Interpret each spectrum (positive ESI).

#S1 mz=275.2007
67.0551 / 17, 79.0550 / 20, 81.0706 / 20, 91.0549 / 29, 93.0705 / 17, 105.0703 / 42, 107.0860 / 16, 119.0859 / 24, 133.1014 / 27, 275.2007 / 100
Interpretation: The ion is C18H27O2+. Likely class: Fatty Acyls. CE 27.5.
Fragment ions: 67.0551 C5H7+; 79.0550 C6H7+; 81.0706 C6H9+; 91.0549 C7H7+; 93.0705 C7H9+; 105.0703 C8H9+; 107.0860 C8H11+; 119.0859 C9H11+; 133.1014 C10H13+; 275.2007 C18H27O2+ (precursor)

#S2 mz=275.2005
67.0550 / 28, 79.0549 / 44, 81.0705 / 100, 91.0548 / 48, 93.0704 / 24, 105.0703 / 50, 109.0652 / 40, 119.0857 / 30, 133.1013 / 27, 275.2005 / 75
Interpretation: The ion is C18H27O2+. Likely class: Fatty Acyls. CE 27.5.
Fragment ions: 67.0550 C5H7+; 79.0549 C6H7+; 81.0705 C6H9+; 91.0548 C7H7+; 93.0704 C7H9+; 105.0703 C8H9+; 109.0652 C7H9O+; 119.0857 C9H11+; 133.1013 C10H13+; 275.2005 C18H27O2+ (precursor)

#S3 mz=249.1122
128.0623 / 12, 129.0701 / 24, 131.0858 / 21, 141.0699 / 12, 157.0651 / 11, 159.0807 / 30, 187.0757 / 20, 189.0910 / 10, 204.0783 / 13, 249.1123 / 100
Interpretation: The ion is C14H17O4+. CE 27.5.
Fragment ions: 128.0623 C10H8+•; 129.0701 C10H9+; 131.0858 C10H11+; 141.0699 C11H9+; 157.0651 C11H9O+; 159.0807 C11H11O+; 187.0757 C12H11O2+; 189.0910 C12H13O2+; 204.0783 C12H12O3+•; 249.1123 C14H17O4+ (precursor)

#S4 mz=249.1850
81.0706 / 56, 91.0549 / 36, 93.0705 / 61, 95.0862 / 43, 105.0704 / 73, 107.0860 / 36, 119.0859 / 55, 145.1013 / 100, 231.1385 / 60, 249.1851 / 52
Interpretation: The ion is C16H25O2+. CE 27.5.
Fragment ions: 81.0706 C6H9+; 91.0549 C7H7+; 93.0705 C7H9+; 95.0862 C7H11+; 105.0704 C8H9+; 107.0860 C8H11+; 119.0859 C9H11+; 145.1013 C11H13+; 249.1851 C16H25O2+ (precursor)

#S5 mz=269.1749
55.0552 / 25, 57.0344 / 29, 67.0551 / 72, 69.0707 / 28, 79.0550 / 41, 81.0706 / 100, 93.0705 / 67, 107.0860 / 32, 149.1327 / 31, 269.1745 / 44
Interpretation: The ion is C15H25O4+. CE 27.5.
Fragment ions: 55.0552 C4H7+; 57.0344 C3H5O+; 67.0551 C5H7+; 69.0707 C5H9+; 79.0550 C6H7+; 81.0706 C6H9+; 93.0705 C7H9+; 107.0860 C8H11+; 149.1327 C11H17+; 269.1745 C15H25O4+ (precursor)

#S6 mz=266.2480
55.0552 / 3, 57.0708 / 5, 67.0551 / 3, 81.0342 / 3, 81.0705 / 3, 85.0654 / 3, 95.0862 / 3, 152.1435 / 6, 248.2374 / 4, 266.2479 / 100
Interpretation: The ion is C17H32NO+. CE 27.5.
Fragment ions: 55.0552 C4H7+; 57.0708 C4H9+; 67.0551 C5H7+; 81.0342 C5H5O+; 81.0705 C6H9+; 85.0654 C5H9O+; 95.0862 C7H11+; 152.1435 C10H18N+; 248.2374 C17H30N+; 266.2479 C17H32NO+ (precursor)

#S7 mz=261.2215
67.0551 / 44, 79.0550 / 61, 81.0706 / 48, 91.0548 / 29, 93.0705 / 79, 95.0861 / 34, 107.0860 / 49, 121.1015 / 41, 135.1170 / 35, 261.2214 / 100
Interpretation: The ion is C18H29O+. CE 27.5.
Fragment ions: 67.0551 C5H7+; 79.0550 C6H7+; 81.0706 C6H9+; 91.0548 C7H7+; 93.0705 C7H9+; 95.0861 C7H11+; 107.0860 C8H11+; 121.1015 C9H13+; 135.1170 C10H15+; 261.2214 C18H29O+ (precursor)

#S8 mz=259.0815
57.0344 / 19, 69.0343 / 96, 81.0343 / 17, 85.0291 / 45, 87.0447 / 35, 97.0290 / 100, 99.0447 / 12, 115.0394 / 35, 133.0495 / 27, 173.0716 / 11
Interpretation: The ion is C11H15O7+. CE 27.5.
Fragment ions: 57.0344 C3H5O+; 69.0343 C4H5O+; 81.0343 C5H5O+; 85.0291 C4H5O2+; 87.0447 C4H7O2+; 97.0290 C5H5O2+; 99.0447 C5H7O2+; 115.0394 C5H7O3+; 133.0495 C5H9O4+

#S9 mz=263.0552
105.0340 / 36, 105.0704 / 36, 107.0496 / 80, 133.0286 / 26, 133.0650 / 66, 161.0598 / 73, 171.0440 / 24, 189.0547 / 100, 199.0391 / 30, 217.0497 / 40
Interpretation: The ion is C13H11O6+. CE 27.5.
Fragment ions: 105.0340 C7H5O+; 107.0496 C7H7O+; 133.0286 C8H5O2+; 133.0650 C9H9O+; 161.0598 C10H9O2+; 171.0440 C11H7O2+; 189.0547 C11H9O3+; 199.0391 C12H7O3+; 217.0497 C12H9O4+

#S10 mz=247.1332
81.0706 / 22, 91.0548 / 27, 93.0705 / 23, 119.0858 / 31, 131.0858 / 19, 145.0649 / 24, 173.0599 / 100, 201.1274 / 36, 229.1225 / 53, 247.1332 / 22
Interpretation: The ion is C15H19O3+. CE 27.5.
Fragment ions: 81.0706 C6H9+; 91.0548 C7H7+; 93.0705 C7H9+; 119.0858 C9H11+; 131.0858 C10H11+; 145.0649 C10H9O+; 173.0599 C11H9O2+; 201.1274 C14H17O+; 229.1225 C15H17O2+; 247.1332 C15H19O3+ (precursor)

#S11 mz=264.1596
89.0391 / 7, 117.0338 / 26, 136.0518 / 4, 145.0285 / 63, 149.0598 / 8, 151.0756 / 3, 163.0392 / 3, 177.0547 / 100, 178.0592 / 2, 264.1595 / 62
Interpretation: The ion is C15H22NO3+. Likely class: Cinnamic acids and derivatives. CE 27.5.
Fragment ions: 89.0391 C7H5+; 117.0338 C8H5O+; 145.0285 C9H5O2+; 149.0598 C9H9O2+; 177.0547 C10H9O3+; 264.1595 C15H22NO3+ (precursor)

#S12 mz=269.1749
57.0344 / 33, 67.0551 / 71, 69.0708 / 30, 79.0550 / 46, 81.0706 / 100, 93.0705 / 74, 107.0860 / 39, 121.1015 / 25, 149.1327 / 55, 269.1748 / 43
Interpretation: The ion is C15H25O4+. CE 27.5.
Fragment ions: 57.0344 C3H5O+; 67.0551 C5H7+; 69.0708 C5H9+; 79.0550 C6H7+; 81.0706 C6H9+; 93.0705 C7H9+; 107.0860 C8H11+; 121.1015 C9H13+; 149.1327 C11H17+; 269.1748 C15H25O4+ (precursor)

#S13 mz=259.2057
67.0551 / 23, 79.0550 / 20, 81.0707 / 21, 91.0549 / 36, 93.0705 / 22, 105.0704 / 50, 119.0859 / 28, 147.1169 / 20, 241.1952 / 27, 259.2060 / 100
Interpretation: The ion is C18H27O+. Likely class: Fatty Acyls. CE 27.5.
Fragment ions: 67.0551 C5H7+; 79.0550 C6H7+; 81.0707 C6H9+; 91.0549 C7H7+; 93.0705 C7H9+; 105.0704 C8H9+; 119.0859 C9H11+; 147.1169 C11H15+; 241.1952 C18H25+; 259.2060 C18H27O+ (precursor)

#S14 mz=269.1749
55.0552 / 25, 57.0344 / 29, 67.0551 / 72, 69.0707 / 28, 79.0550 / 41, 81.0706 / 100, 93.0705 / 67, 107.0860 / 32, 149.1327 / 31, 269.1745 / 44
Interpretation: The ion is C15H25O4+. CE 27.5.
Fragment ions: 55.0552 C4H7+; 57.0344 C3H5O+; 67.0551 C5H7+; 69.0707 C5H9+; 79.0550 C6H7+; 81.0706 C6H9+; 93.0705 C7H9+; 107.0860 C8H11+; 149.1327 C11H17+; 269.1745 C15H25O4+ (precursor)

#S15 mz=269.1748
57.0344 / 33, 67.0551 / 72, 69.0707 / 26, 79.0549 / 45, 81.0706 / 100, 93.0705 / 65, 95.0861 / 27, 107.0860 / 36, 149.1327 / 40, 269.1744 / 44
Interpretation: The ion is C15H25O4+. CE 27.5.
Fragment ions: 57.0344 C3H5O+; 67.0551 C5H7+; 69.0707 C5H9+; 79.0549 C6H7+; 81.0706 C6H9+; 93.0705 C7H9+; 95.0861 C7H11+; 107.0860 C8H11+; 149.1327 C11H17+; 269.1744 C15H25O4+ (precursor)

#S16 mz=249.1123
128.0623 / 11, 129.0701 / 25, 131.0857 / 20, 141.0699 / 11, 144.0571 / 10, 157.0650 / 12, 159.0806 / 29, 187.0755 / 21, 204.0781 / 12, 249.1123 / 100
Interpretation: The ion is C14H17O4+. CE 27.5.
Fragment ions: 128.0623 C10H8+•; 129.0701 C10H9+; 131.0857 C10H11+; 141.0699 C11H9+; 144.0571 C10H8O+•; 157.0650 C11H9O+; 159.0806 C11H11O+; 187.0755 C12H11O2+; 204.0781 C12H12O3+•; 249.1123 C14H17O4+ (precursor)

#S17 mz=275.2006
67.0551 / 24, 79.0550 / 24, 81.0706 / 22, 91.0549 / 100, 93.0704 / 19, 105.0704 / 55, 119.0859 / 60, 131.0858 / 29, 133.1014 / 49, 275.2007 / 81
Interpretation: The ion is C18H27O2+. Likely class: Fatty Acyls. CE 27.5.
Fragment ions: 67.0551 C5H7+; 79.0550 C6H7+; 81.0706 C6H9+; 91.0549 C7H7+; 93.0704 C7H9+; 105.0704 C8H9+; 119.0859 C9H11+; 131.0858 C10H11+; 133.1014 C10H13+; 275.2007 C18H27O2+ (precursor)

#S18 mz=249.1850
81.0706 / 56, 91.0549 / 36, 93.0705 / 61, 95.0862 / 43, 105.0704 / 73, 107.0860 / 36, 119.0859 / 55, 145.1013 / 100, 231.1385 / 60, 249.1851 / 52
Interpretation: The ion is C16H25O2+. CE 27.5.
Fragment ions: 81.0706 C6H9+; 91.0549 C7H7+; 93.0705 C7H9+; 95.0862 C7H11+; 105.0704 C8H9+; 107.0860 C8H11+; 119.0859 C9H11+; 145.1013 C11H13+; 249.1851 C16H25O2+ (precursor)

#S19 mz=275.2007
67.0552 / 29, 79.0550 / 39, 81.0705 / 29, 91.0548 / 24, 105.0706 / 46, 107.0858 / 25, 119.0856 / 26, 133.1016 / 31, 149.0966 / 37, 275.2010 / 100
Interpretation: The ion is C18H27O2+. Likely class: Fatty Acyls. CE 27.5.
Fragment ions: 67.0552 C5H7+; 79.0550 C6H7+; 81.0705 C6H9+; 91.0548 C7H7+; 105.0706 C8H9+; 107.0858 C8H11+; 119.0856 C9H11+; 133.1016 C10H13+; 149.0966 C10H13O+; 275.2010 C18H27O2+ (precursor)

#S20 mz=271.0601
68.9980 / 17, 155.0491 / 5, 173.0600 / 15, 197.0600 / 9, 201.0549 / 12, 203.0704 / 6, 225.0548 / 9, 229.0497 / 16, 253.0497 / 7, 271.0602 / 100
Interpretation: The ion is C15H11O5+. CE 27.5.
Fragment ions: 68.9980 C3HO2+; 155.0491 C11H7O+; 173.0600 C11H9O2+; 197.0600 C13H9O2+; 201.0549 C12H9O3+; 225.0548 C14H9O3+; 229.0497 C13H9O4+; 253.0497 C15H9O4+; 271.0602 C15H11O5+ (precursor)

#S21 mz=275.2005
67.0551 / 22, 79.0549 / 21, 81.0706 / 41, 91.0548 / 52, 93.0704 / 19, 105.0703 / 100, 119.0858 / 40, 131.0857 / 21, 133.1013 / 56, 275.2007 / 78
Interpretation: The ion is C18H27O2+. Likely class: Fatty Acyls. CE 27.5.
Fragment ions: 67.0551 C5H7+; 79.0549 C6H7+; 81.0706 C6H9+; 91.0548 C7H7+; 93.0704 C7H9+; 105.0703 C8H9+; 119.0858 C9H11+; 131.0857 C10H11+; 133.1013 C10H13+; 275.2007 C18H27O2+ (precursor)

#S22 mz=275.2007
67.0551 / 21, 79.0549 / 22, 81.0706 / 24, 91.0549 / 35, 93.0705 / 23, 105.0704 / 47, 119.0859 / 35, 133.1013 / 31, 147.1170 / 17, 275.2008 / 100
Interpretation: The ion is C18H27O2+. Likely class: Fatty Acyls. CE 27.5.
Fragment ions: 67.0551 C5H7+; 79.0549 C6H7+; 81.0706 C6H9+; 91.0549 C7H7+; 93.0705 C7H9+; 105.0704 C8H9+; 119.0859 C9H11+; 133.1013 C10H13+; 147.1170 C11H15+; 275.2008 C18H27O2+ (precursor)

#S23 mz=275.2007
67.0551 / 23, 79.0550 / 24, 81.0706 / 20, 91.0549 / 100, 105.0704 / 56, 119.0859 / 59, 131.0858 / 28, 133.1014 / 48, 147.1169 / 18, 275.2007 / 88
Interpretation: The ion is C18H27O2+. Likely class: Fatty Acyls. CE 27.5.
Fragment ions: 67.0551 C5H7+; 79.0550 C6H7+; 81.0706 C6H9+; 91.0549 C7H7+; 105.0704 C8H9+; 119.0859 C9H11+; 131.0858 C10H11+; 133.1014 C10H13+; 147.1169 C11H15+; 275.2007 C18H27O2+ (precursor)

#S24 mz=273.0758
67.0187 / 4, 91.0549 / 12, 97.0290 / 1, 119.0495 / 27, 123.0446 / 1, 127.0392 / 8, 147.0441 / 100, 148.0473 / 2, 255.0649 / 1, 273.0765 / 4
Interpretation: Likely formula C15H12O5 ([M+H]+, ion C15H13O5+). Likely class: Cinnamic acids and derivatives. CE 27.5.
Fragment ions: 91.0549 C7H7+; 119.0495 C8H7O+; 127.0392 C6H7O3+; 147.0441 C9H7O2+; 273.0765 C15H13O5+ (precursor)
Candidates for C15H12O5 [M+H]+, with the chance of each: 4-coumaroyltriacetic acid lactone, O=C(C=Cc1ccc(O)cc1)Cc1cc(O)cc(=O)o1 (0.18); none of these (0.82)

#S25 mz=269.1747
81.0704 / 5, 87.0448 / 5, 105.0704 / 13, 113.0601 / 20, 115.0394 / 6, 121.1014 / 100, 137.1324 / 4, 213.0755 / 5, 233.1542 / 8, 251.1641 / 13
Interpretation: The ion is C15H25O4+. CE 27.5.
Fragment ions: 81.0704 C6H9+; 87.0448 C4H7O2+; 105.0704 C8H9+; 113.0601 C6H9O2+; 115.0394 C5H7O3+; 121.1014 C9H13+; 137.1324 C10H17+; 233.1542 C15H21O2+; 251.1641 C15H23O3+

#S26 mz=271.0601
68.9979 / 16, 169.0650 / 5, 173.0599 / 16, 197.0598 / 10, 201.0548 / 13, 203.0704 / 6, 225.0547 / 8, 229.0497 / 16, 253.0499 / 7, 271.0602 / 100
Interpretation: The ion is C15H11O5+. CE 27.5.
Fragment ions: 68.9979 C3HO2+; 169.0650 C12H9O+; 173.0599 C11H9O2+; 197.0598 C13H9O2+; 201.0548 C12H9O3+; 225.0547 C14H9O3+; 229.0497 C13H9O4+; 253.0499 C15H9O4+; 271.0602 C15H11O5+ (precursor)

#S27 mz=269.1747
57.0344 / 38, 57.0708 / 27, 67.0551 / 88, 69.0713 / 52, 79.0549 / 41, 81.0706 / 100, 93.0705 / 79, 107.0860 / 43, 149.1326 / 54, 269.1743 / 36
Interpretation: The ion is C15H25O4+. CE 27.5.
Fragment ions: 57.0344 C3H5O+; 57.0708 C4H9+; 67.0551 C5H7+; 79.0549 C6H7+; 81.0706 C6H9+; 93.0705 C7H9+; 107.0860 C8H11+; 149.1326 C11H17+; 269.1743 C15H25O4+ (precursor)

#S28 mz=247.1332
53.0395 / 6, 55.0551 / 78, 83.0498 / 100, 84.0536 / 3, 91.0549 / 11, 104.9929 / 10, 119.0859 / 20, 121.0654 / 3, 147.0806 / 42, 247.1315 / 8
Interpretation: The ion is C15H19O3+. CE 27.5.
Fragment ions: 53.0395 C4H5+; 55.0551 C4H7+; 83.0498 C5H7O+; 91.0549 C7H7+; 119.0859 C9H11+; 147.0806 C10H11O+; 247.1315 C15H19O3+ (precursor)
Candidates for C15H20O4 [M+H-H2O]+, with the chance of each: CC=C(C)C(=O)OCC(C)(O)c1ccc(C)cc1O (0.10); none of these (0.90)

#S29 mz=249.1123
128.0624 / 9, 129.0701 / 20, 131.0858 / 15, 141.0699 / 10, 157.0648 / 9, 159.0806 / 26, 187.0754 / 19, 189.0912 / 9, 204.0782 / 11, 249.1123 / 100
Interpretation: The ion is C14H17O4+. CE 27.5.
Fragment ions: 128.0624 C10H8+•; 129.0701 C10H9+; 131.0858 C10H11+; 141.0699 C11H9+; 157.0648 C11H9O+; 159.0806 C11H11O+; 187.0754 C12H11O2+; 189.0912 C12H13O2+; 204.0782 C12H12O3+•; 249.1123 C14H17O4+ (precursor)

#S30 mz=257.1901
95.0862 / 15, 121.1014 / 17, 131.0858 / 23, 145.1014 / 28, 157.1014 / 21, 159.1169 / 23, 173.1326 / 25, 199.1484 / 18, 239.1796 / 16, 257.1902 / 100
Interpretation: The ion is C18H25O+. CE 27.5.
Fragment ions: 95.0862 C7H11+; 121.1014 C9H13+; 131.0858 C10H11+; 145.1014 C11H13+; 157.1014 C12H13+; 159.1169 C12H15+; 173.1326 C13H17+; 199.1484 C15H19+; 239.1796 C18H23+; 257.1902 C18H25O+ (precursor)

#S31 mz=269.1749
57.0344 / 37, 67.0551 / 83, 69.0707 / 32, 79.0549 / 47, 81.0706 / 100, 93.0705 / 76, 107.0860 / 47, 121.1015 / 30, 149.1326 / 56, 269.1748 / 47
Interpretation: The ion is C15H25O4+. CE 27.5.
Fragment ions: 57.0344 C3H5O+; 67.0551 C5H7+; 69.0707 C5H9+; 79.0549 C6H7+; 81.0706 C6H9+; 93.0705 C7H9+; 107.0860 C8H11+; 121.1015 C9H13+; 149.1326 C11H17+; 269.1748 C15H25O4+ (precursor)

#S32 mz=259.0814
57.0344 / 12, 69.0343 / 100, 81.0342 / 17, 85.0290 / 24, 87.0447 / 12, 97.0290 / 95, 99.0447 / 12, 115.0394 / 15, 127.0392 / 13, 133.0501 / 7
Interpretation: The ion is C11H15O7+. CE 27.5.
Fragment ions: 57.0344 C3H5O+; 69.0343 C4H5O+; 81.0342 C5H5O+; 85.0290 C4H5O2+; 87.0447 C4H7O2+; 97.0290 C5H5O2+; 99.0447 C5H7O2+; 115.0394 C5H7O3+; 127.0392 C6H7O3+; 133.0501 C5H9O4+

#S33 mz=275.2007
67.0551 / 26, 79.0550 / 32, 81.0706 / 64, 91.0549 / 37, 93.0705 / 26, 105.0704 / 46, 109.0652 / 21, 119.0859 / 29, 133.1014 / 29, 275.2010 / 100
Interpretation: The ion is C18H27O2+. Likely class: Fatty Acyls. CE 27.5.
Fragment ions: 67.0551 C5H7+; 79.0550 C6H7+; 81.0706 C6H9+; 91.0549 C7H7+; 93.0705 C7H9+; 105.0704 C8H9+; 109.0652 C7H9O+; 119.0859 C9H11+; 133.1014 C10H13+; 275.2010 C18H27O2+ (precursor)

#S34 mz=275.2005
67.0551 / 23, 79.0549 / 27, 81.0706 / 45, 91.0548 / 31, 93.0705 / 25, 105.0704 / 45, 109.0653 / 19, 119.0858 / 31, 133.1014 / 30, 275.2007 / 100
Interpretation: The ion is C18H27O2+. Likely class: Fatty Acyls. CE 27.5.
Fragment ions: 67.0551 C5H7+; 79.0549 C6H7+; 81.0706 C6H9+; 91.0548 C7H7+; 93.0705 C7H9+; 105.0704 C8H9+; 109.0653 C7H9O+; 119.0858 C9H11+; 133.1014 C10H13+; 275.2007 C18H27O2+ (precursor)

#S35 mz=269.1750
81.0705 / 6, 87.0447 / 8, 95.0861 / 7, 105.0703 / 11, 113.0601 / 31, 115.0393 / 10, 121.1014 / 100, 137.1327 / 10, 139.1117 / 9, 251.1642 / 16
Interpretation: The ion is C15H25O4+. CE 27.5.
Fragment ions: 81.0705 C6H9+; 87.0447 C4H7O2+; 95.0861 C7H11+; 105.0703 C8H9+; 113.0601 C6H9O2+; 115.0393 C5H7O3+; 121.1014 C9H13+; 137.1327 C10H17+; 139.1117 C9H15O+; 251.1642 C15H23O3+

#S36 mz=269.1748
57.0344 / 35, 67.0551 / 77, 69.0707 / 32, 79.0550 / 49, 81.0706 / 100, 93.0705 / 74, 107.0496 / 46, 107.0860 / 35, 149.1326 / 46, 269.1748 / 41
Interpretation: The ion is C15H25O4+. CE 27.5.
Fragment ions: 57.0344 C3H5O+; 67.0551 C5H7+; 69.0707 C5H9+; 79.0550 C6H7+; 81.0706 C6H9+; 93.0705 C7H9+; 107.0496 C7H7O+; 107.0860 C8H11+; 149.1326 C11H17+; 269.1748 C15H25O4+ (precursor)

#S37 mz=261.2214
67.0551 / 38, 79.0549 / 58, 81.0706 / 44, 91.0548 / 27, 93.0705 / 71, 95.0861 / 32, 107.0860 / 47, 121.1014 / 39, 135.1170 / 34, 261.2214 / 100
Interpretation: The ion is C18H29O+. CE 27.5.
Fragment ions: 67.0551 C5H7+; 79.0549 C6H7+; 81.0706 C6H9+; 91.0548 C7H7+; 93.0705 C7H9+; 95.0861 C7H11+; 107.0860 C8H11+; 121.1014 C9H13+; 135.1170 C10H15+; 261.2214 C18H29O+ (precursor)

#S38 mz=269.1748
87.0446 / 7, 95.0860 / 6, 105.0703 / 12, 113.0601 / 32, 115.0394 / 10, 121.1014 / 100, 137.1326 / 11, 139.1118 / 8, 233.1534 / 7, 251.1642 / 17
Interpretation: The ion is C15H25O4+. CE 27.5.
Fragment ions: 87.0446 C4H7O2+; 95.0860 C7H11+; 105.0703 C8H9+; 113.0601 C6H9O2+; 115.0394 C5H7O3+; 121.1014 C9H13+; 137.1326 C10H17+; 139.1118 C9H15O+; 233.1534 C15H21O2+; 251.1642 C15H23O3+

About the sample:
Study organism: Persicaria chinensis
Acquired on: Q Exactive
Study: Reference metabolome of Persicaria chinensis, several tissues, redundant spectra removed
